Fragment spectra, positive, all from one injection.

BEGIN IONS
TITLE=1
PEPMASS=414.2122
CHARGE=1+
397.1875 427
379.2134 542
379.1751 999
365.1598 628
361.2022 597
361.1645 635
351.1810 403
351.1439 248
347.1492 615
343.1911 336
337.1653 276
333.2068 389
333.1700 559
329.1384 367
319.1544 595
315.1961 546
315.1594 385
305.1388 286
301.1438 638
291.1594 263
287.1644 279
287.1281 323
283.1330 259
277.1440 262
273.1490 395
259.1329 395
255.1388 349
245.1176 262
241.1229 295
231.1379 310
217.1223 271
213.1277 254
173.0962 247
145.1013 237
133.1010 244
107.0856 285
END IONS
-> Fragment formulas: 379.1751 C20H27O7+, 365.1598 C19H25O7+, 361.1645 C20H25O6+, 301.1438 C18H21O4+. C20H32NO8+; most likely C20H28O8 as [M+NH4]+. No structure assigned. (p = 0.98). Observed at 7.1 min.

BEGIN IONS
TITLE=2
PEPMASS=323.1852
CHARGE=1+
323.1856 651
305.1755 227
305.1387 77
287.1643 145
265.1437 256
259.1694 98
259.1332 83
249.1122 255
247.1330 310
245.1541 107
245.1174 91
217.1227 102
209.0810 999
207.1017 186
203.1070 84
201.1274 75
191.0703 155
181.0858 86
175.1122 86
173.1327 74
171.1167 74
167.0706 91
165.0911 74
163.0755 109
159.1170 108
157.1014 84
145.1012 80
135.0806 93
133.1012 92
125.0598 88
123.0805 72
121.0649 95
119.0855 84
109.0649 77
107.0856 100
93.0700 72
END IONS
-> Fragments: 265.1437 C15H21O4+, 247.1330 C15H19O3+, 209.0810 C11H13O4+. The ion is C18H27O5+. (p = 1.00). Observed at 7.1 min.

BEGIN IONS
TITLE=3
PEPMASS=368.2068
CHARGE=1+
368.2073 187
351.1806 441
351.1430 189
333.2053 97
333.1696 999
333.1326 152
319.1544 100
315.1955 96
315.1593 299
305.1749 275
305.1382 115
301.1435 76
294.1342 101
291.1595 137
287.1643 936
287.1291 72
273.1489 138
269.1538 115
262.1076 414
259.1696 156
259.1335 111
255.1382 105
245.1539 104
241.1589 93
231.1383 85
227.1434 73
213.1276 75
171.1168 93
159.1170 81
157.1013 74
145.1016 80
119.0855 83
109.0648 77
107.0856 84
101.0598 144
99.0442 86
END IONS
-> Assigned ions: 351.1806 C19H27O6+, 333.1696 C19H25O5+, 287.1643 C18H23O3+. C19H30NO6+; most likely C19H26O6 as [M+NH4]+. No structure assigned. (p = 0.98). Observed at 7.1 min.

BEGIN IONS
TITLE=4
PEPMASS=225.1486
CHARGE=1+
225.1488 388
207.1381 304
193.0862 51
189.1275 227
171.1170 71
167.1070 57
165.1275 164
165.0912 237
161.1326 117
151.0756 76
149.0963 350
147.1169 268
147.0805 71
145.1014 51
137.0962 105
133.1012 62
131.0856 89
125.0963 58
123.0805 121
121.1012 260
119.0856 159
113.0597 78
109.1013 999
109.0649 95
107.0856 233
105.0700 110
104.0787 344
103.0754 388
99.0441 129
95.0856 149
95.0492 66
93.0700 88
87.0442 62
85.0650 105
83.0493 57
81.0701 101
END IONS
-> Main product ions: 207.1381 C13H19O2+, 149.0963 C10H13O+, 147.1169 C11H15+, 109.1013 C8H13+. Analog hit: 7-methylidene-10-oxo-4-propan-2-ylundec-5-enoic acid | C=C(C=CC(CCC(=O)O)C(C)C)CCC(C)=O | [M+H]+ | delta -28.0313 | -C2H4. That gives C13H20O3 ([M+H]+). The formula is firmer than the structure. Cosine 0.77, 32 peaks. Observed at 7.2 min.

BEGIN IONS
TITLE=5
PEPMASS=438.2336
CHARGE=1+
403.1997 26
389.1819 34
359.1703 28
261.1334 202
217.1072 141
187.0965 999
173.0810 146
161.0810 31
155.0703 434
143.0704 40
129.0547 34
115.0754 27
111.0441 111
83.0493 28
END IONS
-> Peaks explained: 187.0965 C9H15O4+, 155.0703 C8H11O3+. C19H36NO10+; most likely C19H32O10 as [M+NH4]+. No structure assigned. Likely class: Carboxylic acids and derivatives. (p = 0.97). Observed at 7.2 min.

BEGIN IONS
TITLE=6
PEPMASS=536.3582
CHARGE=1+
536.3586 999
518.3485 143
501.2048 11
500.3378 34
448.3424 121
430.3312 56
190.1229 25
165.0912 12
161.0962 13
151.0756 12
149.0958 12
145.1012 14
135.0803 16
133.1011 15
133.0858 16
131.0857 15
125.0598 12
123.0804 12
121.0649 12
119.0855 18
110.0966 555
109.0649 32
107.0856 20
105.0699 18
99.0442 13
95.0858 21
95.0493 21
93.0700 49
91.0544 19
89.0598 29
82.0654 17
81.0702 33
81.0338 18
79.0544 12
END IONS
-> Assigned ions: 518.3485 C30H48NO6+, 500.3378 C30H46NO5+, 448.3424 C27H46NO4+, 430.3312 C27H44NO3+, 110.0966 C7H12N+, 93.0700 C7H9+. The ion is C30H50NO7+. (p = 0.99). Observed at 7.2 min.

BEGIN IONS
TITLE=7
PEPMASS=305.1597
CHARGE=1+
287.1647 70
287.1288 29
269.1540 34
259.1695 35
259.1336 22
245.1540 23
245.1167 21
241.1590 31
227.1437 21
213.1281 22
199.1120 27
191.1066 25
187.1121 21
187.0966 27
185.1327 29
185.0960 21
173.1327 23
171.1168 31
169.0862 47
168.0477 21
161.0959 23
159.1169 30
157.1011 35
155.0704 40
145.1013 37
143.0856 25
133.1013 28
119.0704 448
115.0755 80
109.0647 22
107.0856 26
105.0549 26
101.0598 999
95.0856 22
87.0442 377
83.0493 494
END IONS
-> Assigned ions: 101.0598 C5H9O2+, 83.0493 C5H7O+. C14H25O7+; most likely C14H24O7 as [M+H]+. No structure assigned. (p = 0.98). Observed at 7.2 min.

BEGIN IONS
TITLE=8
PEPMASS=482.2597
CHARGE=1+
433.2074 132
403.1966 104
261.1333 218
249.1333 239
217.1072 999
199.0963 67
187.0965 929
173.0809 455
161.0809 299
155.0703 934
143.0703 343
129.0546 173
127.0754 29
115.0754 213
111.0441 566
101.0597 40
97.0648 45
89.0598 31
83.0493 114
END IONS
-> Fragments: 217.1072 C10H17O5+, 187.0965 C9H15O4+, 155.0703 C8H11O3+, 111.0441 C6H7O2+. C21H40NO11+; most likely C21H36O11 as [M+NH4]+. No structure assigned. (p = 0.95). Observed at 7.2 min.

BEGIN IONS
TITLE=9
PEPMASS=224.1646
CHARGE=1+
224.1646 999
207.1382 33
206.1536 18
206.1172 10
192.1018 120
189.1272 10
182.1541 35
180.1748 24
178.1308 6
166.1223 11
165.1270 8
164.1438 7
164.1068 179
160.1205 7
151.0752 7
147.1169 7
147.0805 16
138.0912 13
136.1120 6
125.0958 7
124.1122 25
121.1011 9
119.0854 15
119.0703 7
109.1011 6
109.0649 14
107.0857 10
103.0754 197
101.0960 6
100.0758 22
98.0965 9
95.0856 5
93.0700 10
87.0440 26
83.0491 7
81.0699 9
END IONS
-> Main product ions: 164.1068 C10H14NO+, 103.0754 C5H11O2+. The ion is C13H22NO2+. (p = 1.00). Observed at 7.3 min.

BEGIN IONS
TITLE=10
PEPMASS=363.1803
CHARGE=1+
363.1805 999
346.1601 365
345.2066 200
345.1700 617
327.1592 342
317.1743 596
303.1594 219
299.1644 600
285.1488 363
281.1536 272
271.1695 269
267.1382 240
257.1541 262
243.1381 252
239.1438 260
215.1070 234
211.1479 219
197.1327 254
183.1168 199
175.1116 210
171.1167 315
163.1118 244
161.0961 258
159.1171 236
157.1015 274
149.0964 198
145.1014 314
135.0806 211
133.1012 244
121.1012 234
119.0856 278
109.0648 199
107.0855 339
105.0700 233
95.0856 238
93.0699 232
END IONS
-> Assigned ions: 345.1700 C20H25O5+, 299.1644 C19H23O3+. The ion is C20H27O6+. (p = 1.00). Observed at 7.3 min.

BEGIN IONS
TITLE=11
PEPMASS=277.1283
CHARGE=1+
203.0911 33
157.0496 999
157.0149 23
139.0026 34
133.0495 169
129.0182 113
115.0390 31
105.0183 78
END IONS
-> The precursor loses C3H6O2 (methyl acetate or propionic acid) to 203.0911. Putatively Triethyl citrate (C12H20O7, [M+H]+): CCOC(=O)CC(O)(CC(=O)OCC)C(=O)OCC. (Carboxylic acids and derivatives). Observed at 7.3 min.

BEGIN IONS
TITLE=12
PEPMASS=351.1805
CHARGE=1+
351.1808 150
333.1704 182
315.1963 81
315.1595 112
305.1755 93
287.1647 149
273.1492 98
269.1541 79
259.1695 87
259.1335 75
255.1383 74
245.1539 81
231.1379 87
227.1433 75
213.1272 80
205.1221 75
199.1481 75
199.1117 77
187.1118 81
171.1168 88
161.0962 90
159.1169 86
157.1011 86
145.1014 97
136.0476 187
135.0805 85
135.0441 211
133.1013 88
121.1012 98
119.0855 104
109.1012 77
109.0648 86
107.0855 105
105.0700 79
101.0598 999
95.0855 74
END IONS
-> Fragments: 333.1704 C19H25O5+, 315.1595 C19H23O4+, 287.1647 C18H23O3+, 135.0441 C8H7O2+, 107.0855 C8H11+, 101.0598 C5H9O2+. The ion is C19H27O6+. (p = 1.00). Observed at 7.3 min.

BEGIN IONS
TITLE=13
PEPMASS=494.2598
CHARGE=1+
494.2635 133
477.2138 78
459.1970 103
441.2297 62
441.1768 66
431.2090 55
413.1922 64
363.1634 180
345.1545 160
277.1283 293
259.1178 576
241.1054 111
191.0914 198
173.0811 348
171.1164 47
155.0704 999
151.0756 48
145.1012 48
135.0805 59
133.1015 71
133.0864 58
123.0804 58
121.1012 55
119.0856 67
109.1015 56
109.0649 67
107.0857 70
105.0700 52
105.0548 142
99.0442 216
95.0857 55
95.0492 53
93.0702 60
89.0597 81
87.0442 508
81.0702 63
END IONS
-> Fragment formulas: 277.1283 C12H21O7+, 259.1178 C12H19O6+, 173.0811 C8H13O4+, 155.0704 C8H11O3+, 99.0442 C5H7O2+, 87.0442 C4H7O2+. C22H40NO11+; most likely C22H36O11 as [M+NH4]+. No structure assigned. Likely class: Carboxylic acids and derivatives. (p = 0.99). Observed at 7.3 min.
Candidates for C22H36O11 [M+NH4]+, with the chance of each: CCOC(=O)CC(C)OC(=O)CC(C)OC(=O)CC(C)OC(=O)CC(C)OC(=O)CC(C)O (in silico): 0.13; something else: 0.87

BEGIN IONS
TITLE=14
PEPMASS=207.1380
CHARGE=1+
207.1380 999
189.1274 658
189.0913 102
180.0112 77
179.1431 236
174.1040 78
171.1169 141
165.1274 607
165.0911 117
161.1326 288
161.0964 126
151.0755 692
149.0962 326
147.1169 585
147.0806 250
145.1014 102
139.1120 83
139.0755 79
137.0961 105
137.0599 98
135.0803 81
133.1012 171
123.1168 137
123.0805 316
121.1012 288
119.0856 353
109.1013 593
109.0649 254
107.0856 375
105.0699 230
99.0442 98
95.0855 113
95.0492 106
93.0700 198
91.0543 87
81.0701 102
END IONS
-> Fragment formulas: 189.1274 C13H17O+, 165.1274 C11H17O+, 151.0755 C9H11O2+, 109.1013 C8H13+. The ion is C13H19O2+. (p = 1.00). Observed at 7.3 min.

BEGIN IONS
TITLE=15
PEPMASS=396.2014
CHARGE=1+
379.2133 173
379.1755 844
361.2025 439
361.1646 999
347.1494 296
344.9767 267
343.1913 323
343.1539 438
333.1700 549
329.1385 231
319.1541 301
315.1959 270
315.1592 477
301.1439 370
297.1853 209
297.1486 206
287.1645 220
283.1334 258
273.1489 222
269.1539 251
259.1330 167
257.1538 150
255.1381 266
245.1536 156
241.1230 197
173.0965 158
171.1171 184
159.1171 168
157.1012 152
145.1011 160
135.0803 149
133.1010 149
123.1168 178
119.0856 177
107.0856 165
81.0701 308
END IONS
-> Fragments: 379.1755 C20H27O7+, 361.1646 C20H25O6+. C20H30NO7+; most likely C20H26O7 as [M+NH4]+. No structure assigned. (p = 0.98). Observed at 7.4 min.

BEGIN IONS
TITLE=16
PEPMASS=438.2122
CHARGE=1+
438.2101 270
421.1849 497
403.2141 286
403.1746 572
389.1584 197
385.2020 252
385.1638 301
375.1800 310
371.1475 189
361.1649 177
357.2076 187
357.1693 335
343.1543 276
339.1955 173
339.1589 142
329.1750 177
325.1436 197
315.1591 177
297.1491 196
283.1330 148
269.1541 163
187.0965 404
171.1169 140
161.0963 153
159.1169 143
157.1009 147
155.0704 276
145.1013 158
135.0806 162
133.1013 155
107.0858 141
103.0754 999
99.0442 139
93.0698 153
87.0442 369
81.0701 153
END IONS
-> Main product ions: 421.1849 C22H29O8+, 403.1746 C22H27O7+, 103.0754 C5H11O2+. C22H32NO8+; most likely C22H28O8 as [M+NH4]+. No structure assigned. (p = 0.94). Observed at 7.4 min.

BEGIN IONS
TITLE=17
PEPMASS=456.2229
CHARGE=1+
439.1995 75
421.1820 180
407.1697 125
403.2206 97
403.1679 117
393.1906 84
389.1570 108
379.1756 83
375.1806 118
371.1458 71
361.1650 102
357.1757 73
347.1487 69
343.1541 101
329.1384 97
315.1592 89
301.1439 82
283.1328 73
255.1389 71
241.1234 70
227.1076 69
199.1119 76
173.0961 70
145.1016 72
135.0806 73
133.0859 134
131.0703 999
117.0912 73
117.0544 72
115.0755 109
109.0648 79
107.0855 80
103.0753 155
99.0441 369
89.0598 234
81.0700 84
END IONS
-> Peaks explained: 407.1697 C21H27O8+, 133.0859 C6H13O3+, 131.0703 C6H11O3+, 103.0753 C5H11O2+, 99.0441 C5H7O2+, 89.0598 C4H9O2+. C22H34NO9+; most likely C22H30O9 as [M+NH4]+. No structure assigned. (p = 0.96). Observed at 7.4 min.

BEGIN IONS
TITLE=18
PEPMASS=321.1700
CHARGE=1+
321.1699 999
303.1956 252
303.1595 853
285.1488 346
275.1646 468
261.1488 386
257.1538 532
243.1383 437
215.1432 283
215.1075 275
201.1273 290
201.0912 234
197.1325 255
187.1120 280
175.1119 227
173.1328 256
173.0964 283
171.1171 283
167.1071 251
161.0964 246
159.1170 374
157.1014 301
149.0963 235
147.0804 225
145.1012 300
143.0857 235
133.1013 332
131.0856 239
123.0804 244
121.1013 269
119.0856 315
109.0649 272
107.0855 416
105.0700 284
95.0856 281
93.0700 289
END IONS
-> Fragments: 303.1595 C18H23O4+, 257.1538 C17H21O2+. The ion is C18H25O5+. (p = 1.00). Observed at 7.4 min.

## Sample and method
Source given for the study: environmental samples
Instrument: Q Exactive
Study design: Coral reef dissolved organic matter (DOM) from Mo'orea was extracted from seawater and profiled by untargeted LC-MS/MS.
Material: seawater DOM (PPL extract)
Setting: coral reef, Mo'orea
Method: Q Exactive LC-MS/MS, PPL extract
Study: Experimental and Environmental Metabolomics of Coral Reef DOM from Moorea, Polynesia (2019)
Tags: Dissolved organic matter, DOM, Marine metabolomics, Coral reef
